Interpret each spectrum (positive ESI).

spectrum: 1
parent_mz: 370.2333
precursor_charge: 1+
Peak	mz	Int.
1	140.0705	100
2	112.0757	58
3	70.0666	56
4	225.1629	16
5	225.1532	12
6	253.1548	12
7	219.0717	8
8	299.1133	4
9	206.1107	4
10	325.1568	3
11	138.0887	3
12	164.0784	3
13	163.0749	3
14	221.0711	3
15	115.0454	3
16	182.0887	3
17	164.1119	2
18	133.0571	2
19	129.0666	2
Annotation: Likely formula C18H31N3O5 ([M+H]+, ion C18H32N3O5+). Confidence 0.94. Retention time: 12.4 min.
Chance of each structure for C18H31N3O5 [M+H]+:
- CCC(C)C(NC(=O)C(NC(=O)C1CCCN1C(C)=O)C(C)C)C(=O)O (in silico): 0.09
- CC(=O)N1CCCC1C(=O)NC(C(=O)NC(CC(C)C)C(=O)O)C(C)C (in silico): 0.05
- none of these: 0.86
Fragment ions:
- m/z 253.1548 C13H21N2O3+
- m/z 225.1629 C17H21+
- m/z 225.1532 C16H19N+•
- m/z 140.0705 C7H10NO2+
- m/z 112.0757 C6H10NO+

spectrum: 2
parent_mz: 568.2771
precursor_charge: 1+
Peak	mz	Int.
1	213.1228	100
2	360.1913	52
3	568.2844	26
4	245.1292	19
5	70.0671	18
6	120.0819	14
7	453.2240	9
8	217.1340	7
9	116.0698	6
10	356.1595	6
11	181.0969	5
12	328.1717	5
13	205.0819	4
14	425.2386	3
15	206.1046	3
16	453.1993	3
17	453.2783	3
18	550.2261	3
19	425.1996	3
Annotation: Likely formula C29H37N5O7 ([M+H]+, ion C29H38N5O7+). Confidence 0.95. Retention time: 12.5 min.
Chance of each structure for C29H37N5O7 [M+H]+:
- O=C1CCC(C(=O)N2CCCC2C(=O)NC(Cc2ccccc2)C(=O)N2CCCC2C(=O)N2CCCC2C(=O)O)N1 (in silico): 0.17
- none of these: 0.83
Fragment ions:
- m/z 568.2844 C29H38N5O7+ precursor
- m/z 328.1717 C23H22NO+
- m/z 245.1292 C14H17N2O2+
- m/z 217.1340 C13H17N2O+
- m/z 205.0819 C7H13N2O5+
- m/z 181.0969 C9H13N2O2+
- m/z 120.0819 C8H10N+

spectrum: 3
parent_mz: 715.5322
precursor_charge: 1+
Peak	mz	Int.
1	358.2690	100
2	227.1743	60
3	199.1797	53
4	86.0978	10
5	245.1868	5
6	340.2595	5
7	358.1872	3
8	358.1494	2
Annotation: Ion formula C36H71N6O8+; adduct and structure open. Confidence 0.97. Retention time: 12.5 min.
Fragment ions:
- m/z 340.2595 C18H34N3O3+
- m/z 245.1868 C12H25N2O3+
- m/z 86.0978 C5H12N+

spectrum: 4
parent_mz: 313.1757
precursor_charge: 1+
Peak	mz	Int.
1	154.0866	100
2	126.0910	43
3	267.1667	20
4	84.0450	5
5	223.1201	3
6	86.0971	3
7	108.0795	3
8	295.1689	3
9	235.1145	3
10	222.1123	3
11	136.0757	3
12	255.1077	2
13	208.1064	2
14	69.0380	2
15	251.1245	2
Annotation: Likely formula C15H24N2O5 ([M+H]+, ion C15H25N2O5+). Confidence 0.95. Retention time: 12.6 min.
Fragment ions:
- m/z 154.0866 C8H12NO2+
- m/z 126.0910 C7H12NO+
- m/z 84.0450 C4H6NO+

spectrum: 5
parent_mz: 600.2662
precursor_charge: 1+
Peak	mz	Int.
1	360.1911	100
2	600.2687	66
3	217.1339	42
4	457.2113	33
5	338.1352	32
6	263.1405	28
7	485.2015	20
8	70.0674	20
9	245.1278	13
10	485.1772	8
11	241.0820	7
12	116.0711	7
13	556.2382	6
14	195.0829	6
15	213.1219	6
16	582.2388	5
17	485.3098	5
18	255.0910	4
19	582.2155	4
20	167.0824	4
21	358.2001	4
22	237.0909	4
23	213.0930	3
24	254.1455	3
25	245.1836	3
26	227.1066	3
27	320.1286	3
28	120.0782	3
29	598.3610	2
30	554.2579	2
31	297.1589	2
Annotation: Likely formula C29H37N5O9 ([M+H]+, ion C29H38N5O9+). Confidence 0.96. Retention time: 12.6 min.
Chance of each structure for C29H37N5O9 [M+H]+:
- O=C(O)CCC(NC(=O)C1CCC(=O)N1)C(=O)N1CCCC1C(=O)NC(Cc1ccccc1)C(=O)N1CCCC1C(=O)O (in silico): 0.13
- none of these: 0.87
Fragment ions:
- m/z 600.2687 C29H38N5O9+ precursor
- m/z 556.2382 C27H34N5O8+
- m/z 485.2015 C24H29N4O7+
- m/z 338.1352 C15H20N3O6+
- m/z 263.1405 C14H19N2O3+
- m/z 255.0910 C18H11N2+
- m/z 241.0820 C10H13N2O5+
- m/z 217.1339 C13H17N2O+
- m/z 167.0824 C8H11N2O2+
- m/z 116.0711 C5H10NO2+

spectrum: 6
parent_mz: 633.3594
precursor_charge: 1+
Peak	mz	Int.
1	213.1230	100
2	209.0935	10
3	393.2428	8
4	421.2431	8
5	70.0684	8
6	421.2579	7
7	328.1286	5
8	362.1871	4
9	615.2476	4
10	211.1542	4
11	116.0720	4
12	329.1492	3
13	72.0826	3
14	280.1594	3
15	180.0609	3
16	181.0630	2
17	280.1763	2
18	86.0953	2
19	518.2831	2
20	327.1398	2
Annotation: Likely formula C31H48N6O8 ([M+H]+, ion C31H49N6O8+). Confidence 0.94. Retention time: 12.7 min.
Chance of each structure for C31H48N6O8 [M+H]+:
- CCC(C)C(NC(=O)C(NC(=O)C1CCCN1C(=O)C1CCC(=O)N1)C(C)C)C(=O)N1CCCC1C(=O)N1CCCC1C(=O)O (in silico): 0.15
- CC(C)CC(NC(=O)C(NC(=O)C1CCCN1C(=O)C1CCC(=O)N1)C(C)C)C(=O)N1CCCC1C(=O)N1CCCC1C(=O)O (in silico): 0.04
- none of these: 0.81
Fragment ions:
- m/z 213.1230 C10H17N2O3+
- m/z 209.0935 C10H13N2O3+

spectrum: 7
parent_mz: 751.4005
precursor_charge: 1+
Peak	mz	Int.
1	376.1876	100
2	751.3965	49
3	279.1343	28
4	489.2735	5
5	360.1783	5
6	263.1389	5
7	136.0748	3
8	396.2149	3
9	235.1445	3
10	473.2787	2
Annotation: Likely formula C39H54N6O9 ([M+H]+, ion C39H55N6O9+). Confidence 0.95. Retention time: 12.7 min.
Chance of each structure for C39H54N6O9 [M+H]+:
- CCC(C)C(NC(=O)C(NC(=O)C(N)Cc1ccc(O)cc1)C(C)C)C(=O)N1CCCC1C(=O)N1CCCC1C(=O)NC(Cc1ccc(O)cc1)C(=O)O (in silico): 0.07
- CC(C)CC(NC(=O)C(NC(=O)C(N)Cc1ccc(O)cc1)C(C)C)C(=O)N1CCCC1C(=O)N1CCCC1C(=O)NC(Cc1ccc(O)cc1)C(=O)O (in silico): 0.06
- none of these: 0.87
Fragment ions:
- m/z 751.3965 C39H55N6O9+ precursor
- m/z 376.1876 C19H26N3O5+
- m/z 360.1783 C15H26N3O7+
- m/z 263.1389 C14H19N2O3+

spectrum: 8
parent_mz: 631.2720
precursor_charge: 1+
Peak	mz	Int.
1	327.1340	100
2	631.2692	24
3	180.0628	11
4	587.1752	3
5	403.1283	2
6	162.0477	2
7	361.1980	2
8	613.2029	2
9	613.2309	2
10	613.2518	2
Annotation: Likely formula C16H20N2O4 ([2M+Na]+, ion C32H40N4NaO8+). Likely class: Carboxylic acids and derivatives. This ion alone may not settle the call. Confidence 0.91. Retention time: 12.7 min.

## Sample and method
Source given for the study: vinegar
MS platform: Agilent 5977B,  TripleTOF5600
Material: commercial vinegar
Data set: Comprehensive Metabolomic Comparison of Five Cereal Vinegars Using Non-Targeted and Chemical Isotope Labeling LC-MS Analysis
